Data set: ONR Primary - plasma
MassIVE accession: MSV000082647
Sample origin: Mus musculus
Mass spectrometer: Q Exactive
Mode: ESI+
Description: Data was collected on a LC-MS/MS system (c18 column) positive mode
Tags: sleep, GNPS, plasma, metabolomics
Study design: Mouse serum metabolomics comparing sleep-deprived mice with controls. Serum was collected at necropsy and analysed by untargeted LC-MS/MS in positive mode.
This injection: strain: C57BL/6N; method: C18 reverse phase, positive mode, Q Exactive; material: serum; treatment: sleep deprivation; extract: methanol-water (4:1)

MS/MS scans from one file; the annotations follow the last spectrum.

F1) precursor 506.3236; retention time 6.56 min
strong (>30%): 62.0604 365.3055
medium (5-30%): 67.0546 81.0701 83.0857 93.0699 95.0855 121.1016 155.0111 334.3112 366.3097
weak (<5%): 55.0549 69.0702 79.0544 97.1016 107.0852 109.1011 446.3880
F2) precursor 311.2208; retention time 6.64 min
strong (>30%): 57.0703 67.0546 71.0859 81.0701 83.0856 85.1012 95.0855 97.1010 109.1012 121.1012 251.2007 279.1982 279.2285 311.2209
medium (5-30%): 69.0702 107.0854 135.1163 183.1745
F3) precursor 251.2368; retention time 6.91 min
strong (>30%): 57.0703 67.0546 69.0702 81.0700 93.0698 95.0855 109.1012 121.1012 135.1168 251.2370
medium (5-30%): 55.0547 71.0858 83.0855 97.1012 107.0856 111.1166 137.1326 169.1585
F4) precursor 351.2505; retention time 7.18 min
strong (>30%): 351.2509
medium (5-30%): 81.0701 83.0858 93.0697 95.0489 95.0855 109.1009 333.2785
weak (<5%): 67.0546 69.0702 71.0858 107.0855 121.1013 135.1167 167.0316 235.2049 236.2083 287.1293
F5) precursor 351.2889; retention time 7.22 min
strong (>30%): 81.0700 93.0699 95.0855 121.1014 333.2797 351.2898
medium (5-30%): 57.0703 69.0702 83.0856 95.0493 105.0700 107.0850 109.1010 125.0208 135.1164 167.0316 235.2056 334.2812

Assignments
F1 (506.3236): LPE 20:2, C25H48NO7P, [M+H]+; lysophosphatidylethanolamine by its class-specific fragments.
Peak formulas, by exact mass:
- 55.0549 = C4H7+
- 62.0604 = C2H8NO+
- 67.0546 = C5H7+
- 69.0702 = C5H9+
- 79.0544 = C6H7+
- 81.0701 = C6H9+
- 83.0857 = C6H11+
- 93.0699 = C7H9+
- 95.0855 = C7H11+
- 97.1016 = C7H13+
- 107.0852 = C8H11+
- 109.1011 = C8H13+
- 121.1016 = C9H13+
- 155.0111 = C3H8O5P+
- 334.3112 = C22H40NO+ (C3H9O6P lost)
- 365.3055 = C23H41O3+ (C2H8NO4P lost)
F2 (311.2208): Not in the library, but it fragments like FA 18:2;O offset by +13.9793 = +O -H2. Formula C18H30O4, [M+H]+. Treat the relationship as a lead only.
Peak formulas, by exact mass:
- 57.0703 = C4H9+
- 67.0546 = C5H7+
- 69.0702 = C5H9+
- 71.0859 = C5H11+
- 81.0701 = C6H9+
- 83.0856 = C6H11+
- 85.1012 = C6H13+
- 95.0855 = C7H11+
- 97.1010 = C7H13+
- 107.0854 = C8H11+
- 109.1012 = C8H13+
- 121.1012 = C9H13+ (C9H18O4 lost)
- 135.1163 = C10H15+ (C8H16O4 lost)
- 311.2209 = C18H31O4+ (precursor)
F3 (251.2368): The ion is C17H31O+.
Peak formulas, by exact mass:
- 55.0547 = C4H7+ (C13H24O lost)
- 57.0703 = C4H9+ (C13H22O lost)
- 67.0546 = C5H7+ (C12H24O lost)
- 69.0702 = C5H9+ (C12H22O lost)
- 71.0858 = C5H11+ (C12H20O lost)
- 81.0700 = C6H9+ (C11H22O lost)
- 83.0855 = C6H11+ (C11H20O lost)
- 93.0698 = C7H9+ (C10H22O lost)
- 95.0855 = C7H11+ (C10H20O lost)
- 97.1012 = C7H13+ (C10H18O lost)
- 107.0856 = C8H11+ (C9H20O lost)
- 109.1012 = C8H13+ (C9H18O lost)
- 111.1166 = C8H15+ (C9H16O lost)
- 121.1012 = C9H13+ (C8H18O lost)
- 135.1168 = C10H15+ (C7H16O lost)
- 137.1326 = C10H17+ (C7H14O lost)
- 169.1585 = C11H21O+ (C6H10 lost)
- 251.2370 = C17H31O+ (precursor)
F4 (351.2505): The ion is C19H36NaO4+. This ion alone may not settle the call. Estimated probability 0.96.
Peak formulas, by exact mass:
- 67.0546 = C5H7+
- 69.0702 = C5H9+
- 71.0858 = C5H11+
- 81.0701 = C6H9+
- 83.0858 = C6H11+
- 93.0697 = C7H9+
- 95.0489 = C6H7O+
- 95.0855 = C7H11+
- 107.0855 = C8H11+
- 109.1009 = C8H13+
- 121.1013 = C9H13+
- 135.1167 = C10H15+
- 167.0316 = C6H8NaO4+ (C13H28 lost)
- 235.2049 = C16H27O+ (C3H9NaO3 lost)
- 351.2509 = C19H36NaO4+ (precursor)
F5 (351.2889): The ion is C22H39O3+. Estimated probability 1.00.
Peak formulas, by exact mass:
- 57.0703 = C4H9+
- 69.0702 = C5H9+
- 81.0700 = C6H9+
- 83.0856 = C6H11+
- 93.0699 = C7H9+
- 95.0493 = C6H7O+
- 95.0855 = C7H11+
- 105.0700 = C8H9+
- 107.0850 = C8H11+
- 109.1010 = C8H13+
- 121.1014 = C9H13+
- 135.1164 = C10H15+
- 235.2056 = C16H27O+ (C6H12O2 lost)
- 333.2797 = C22H37O2+ (H2O lost)
- 351.2898 = C22H39O3+ (precursor)
